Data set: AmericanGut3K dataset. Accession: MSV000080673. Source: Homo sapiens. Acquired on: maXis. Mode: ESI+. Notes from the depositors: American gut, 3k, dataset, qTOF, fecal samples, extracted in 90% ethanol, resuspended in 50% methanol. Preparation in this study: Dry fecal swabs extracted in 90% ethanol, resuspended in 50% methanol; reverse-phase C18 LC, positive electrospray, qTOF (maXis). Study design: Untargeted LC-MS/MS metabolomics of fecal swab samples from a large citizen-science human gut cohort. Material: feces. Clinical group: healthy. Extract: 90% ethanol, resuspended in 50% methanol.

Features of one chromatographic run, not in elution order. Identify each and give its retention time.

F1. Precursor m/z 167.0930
91.990,6 124.086,100(C6H10N3+) 140.102,7 150.088,10
ID: Likely formula C7H10N4O ([M+H]+, ion C7H11N4O+). (p = 0.91). tR 9.94 min.
Structure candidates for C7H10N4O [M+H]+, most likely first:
  2,4-dihydro-1H-pyrazolo[1,5-a]pyrazine-5-carboxamide, NC(=O)N1C=CN2NCC=C2C1, p=10%
  N'-(4,6-dimethylpyrimidin-2-yl)-N-hydroxymethanimidamide, Cc1cc(C)nc(N=CNO)n1, p=4%
  something else, p=86%

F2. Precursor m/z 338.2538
171.137,100(C10H19O2+) 172.141,15 321.223,13
ID: The ion is C16H36NO6+. Another ion of the same compound would help confirm this. (p = 0.98). tR 4.83 min.

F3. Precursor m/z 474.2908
87.044,100(C4H7O2+) 89.059,22(C4H9O2+) 133.085,21(C6H13O3+) 177.109,7 219.121,12(C10H19O5+) 457.262,55(C20H41O11+) 458.269,17 474.292,34(C20H44NO11+ (precursor))
ID: Likely formula C20H40O11 ([M+NH4]+, ion C20H44NO11+). (p = 0.96). tR 3.02 min.
Structure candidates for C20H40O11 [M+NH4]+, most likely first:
  CC(=O)OCCOCCOCCOCCOCCOCCOCCOCCOCCO (in silico), p=20%
  something else, p=80%

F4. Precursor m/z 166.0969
84.045,8(C4H6NO+) 111.055,3(C5H7N2O+) 124.087,63(C6H10N3+) 125.069,7 125.088,4 166.097,100(C8H12N3O+ (precursor))
ID: Likely formula C8H11N3O ([M+H]+, ion C8H12N3O+). (p = 0.97). tR 9.25 min.
Structure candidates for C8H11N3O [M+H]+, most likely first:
  N-(4,6-dimethylpyrimidin-2-yl)acetamide, CC(=O)Nc1nc(C)cc(C)n1, p=5%
  N-(2,5-dimethylpyrimidin-4-yl)acetamide, CC(=O)Nc1nc(C)ncc1C (in silico), p=5%
  something else, p=90%

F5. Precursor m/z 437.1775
79.927,5 80.084,4 89.061,4 119.086,5(C9H11+) 129.069,4(C10H9+) 133.098,4 159.112,4 165.127,5(C11H17O+) 175.112,26(C12H15O+) 195.124,4 235.134,14(C14H19O3+) 317.135,8(C16H22NaO5+) 334.965,5 377.157,28(C18H26NaO7+) 384.006,4 389.192,4 435.188,6 437.180,100(C20H30NaO9+ (precursor))
ID: The ion is C20H30NaO9+. (p = 0.95). tR 4.25 min.

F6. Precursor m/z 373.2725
107.086,8(C8H11+) 121.103,6 149.135,6 159.118,9 161.133,8 193.125,5 196.123,5 199.149,7 201.163,7(C15H21+) 215.179,18(C16H23+) 245.151,6 259.171,6 261.186,6(C17H25O2+) 309.257,32(C23H33+) 337.243,8 355.263,100(C24H35O2+) 356.265,23 373.275,14(C24H37O3+ (precursor))
ID: The ion is C24H37O3+. Likely class: Steroids and steroid derivatives. (p = 1.00). tR 6.54 min.

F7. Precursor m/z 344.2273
89.059,29(C4H9O2+ (piece *CCOCCO)) 133.085,38(C6H13O3+ (piece *CCOCCOCCO)) 177.111,14(C8H17O4+ (piece *CCOCCOCCOCCO)) 327.200,100(C14H31O8+) 328.205,15 344.226,8(C14H34NO8+ (precursor))
ID: Best structure, with high confidence: heptaethylene glycol, OCCOCCOCCOCCOCCOCCOCCO (C14H30O8, [M+NH4]+). Likely class: Organooxygen compounds. (p = 0.97). tR 2.35 min.
Structure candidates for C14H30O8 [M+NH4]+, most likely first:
  heptaethylene glycol, OCCOCCOCCOCCOCCOCCOCCO, p=97%
  something else, p=3%

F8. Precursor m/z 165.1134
83.060,23(C4H7N2+) 107.063,7 123.013,6 124.087,100(C6H10N3+) 125.090,5 149.135,5 150.054,5 150.140,5 165.112,78(C8H13N4+ (precursor))
ID: The ion is C8H13N4+. (p = 1.00). tR 9.33 min.

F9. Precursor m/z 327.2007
89.060,88(C4H9O2+ (piece *CCOCCO)) 133.085,96(C6H13O3+ (piece *CCOCCOCCO)) 134.089,4 177.110,39 178.115,6 221.137,7(C10H21O5+ (piece *CCOCCOCCOCCOCCO)) 239.146,9 283.173,7(C12H27O7+) 327.200,100(C14H31O8+ (precursor))
ID: Best structure, with high confidence: heptaethylene glycol, OCCOCCOCCOCCOCCOCCOCCO (C14H30O8, [M+H]+). Likely class: Organooxygen compounds. (p = 0.96). tR 2.35 min.
Structure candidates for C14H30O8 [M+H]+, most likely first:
  heptaethylene glycol, OCCOCCOCCOCCOCCOCCOCCO, p=96%
  something else, p=4%

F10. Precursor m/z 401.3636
109.101,100(C8H13+) 127.111,15(C8H15O+) 185.069,5 365.339,22(C24H45O2+) 366.335,8 383.349,6(C24H47O3+) 388.119,4
ID: The ion is C24H49O4+. Another ion of the same compound would help confirm this. (p = 0.90). tR 7.80 min.

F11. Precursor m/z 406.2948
108.087,12 149.131,18(C11H17+) 161.132,17(C12H17+) 199.147,15(C15H19+) 209.154,15(C13H21O2+) 231.179,13 267.195,25(C16H27O3+) 269.172,15 325.252,56(C23H33O+) 326.253,16 329.198,11 335.237,10(C24H31O+) 353.249,44(C24H33O2+) 370.152,10 371.257,100(C24H35O3+) 372.267,29(C24H36O3+•) 389.263,54 406.294,13(C24H40NO4+ (precursor))
ID: Likely formula C24H36O4 ([M+NH4]+, ion C24H40NO4+). Likely class: Steroids and steroid derivatives. (p = 0.92). tR 5.14 min.
Structure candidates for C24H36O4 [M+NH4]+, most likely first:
  3,12-Diketocholanic acid, CC(CCC(=O)O)C1CCC2C3CCC4CC(=O)CCC4(C)C3CC(=O)C12C, p=24%
  3,7-Diketocholanic acid, CC(CCC(=O)O)C1CCC2C3C(=O)CC4CC(=O)CCC4(C)C3CCC12C, p=7%
  7alpha-hydroxy-3-oxochol-4-en-24-oate, CC(CCC(=O)O)C1CCC2C3C(O)CC4=CC(=O)CCC4(C)C3CCC12C, p=4%
  something else, p=65%

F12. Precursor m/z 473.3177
173.036,5(C7H10O3P+) 249.067,32(C13H14O3P+) 305.129,52(C17H22O3P+) 306.134,17 361.193,100(C21H30O3P+) 362.197,28 363.196,4 417.253,46(C25H38O3P+) 418.258,19 471.331,4 473.316,93(C29H46O3P+ (precursor))
ID: Likely formula C29H45O3P ([M+H]+, ion C29H46O3P+). Likely class: Benzene and substituted derivatives. (p = 0.94). tR 8.34 min.
Structure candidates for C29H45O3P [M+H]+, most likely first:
  CC(C)(C)c1ccc(OP(C)(=O)Oc2ccc(C(C)(C)C)cc2C(C)(C)C)c(C(C)(C)C)c1, p=25%
  bis(2,4-ditert-butylphenyl) methyl phosphite, COP(Oc1ccc(C(C)(C)C)cc1C(C)(C)C)Oc1ccc(C(C)(C)C)cc1C(C)(C)C, p=14%
  Cc1cc(C(C)(C)C)c(OP(O)Oc2ccc(C(C)(C)C)cc2C(C)(C)C)c(C(C)(C)C)c1, p=11%
  something else, p=50%

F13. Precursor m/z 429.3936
109.101,100(C8H13+) 110.104,6 127.111,14(C8H15O+) 393.374,21(C26H49O2+) 394.374,7 411.384,5(C26H51O3+)
ID: Likely formula C26H52O4 ([M+H]+, ion C26H53O4+). Likely class: Fatty Acyls. (p = 0.99). tR 8.34 min.

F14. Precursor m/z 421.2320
146.981,8(C2H5NaO4P+) 203.048,2 221.053,5(C6H15NaO5P+) 222.058,1 321.143,15(C12H27NaO6P+) 322.146,1 419.187,1 421.232,100(C18H39NaO7P+ (precursor))
ID: The ion is C18H39NaO7P+. Likely class: Organic phosphoric acids and derivatives. (p = 1.00). tR 6.08 min.
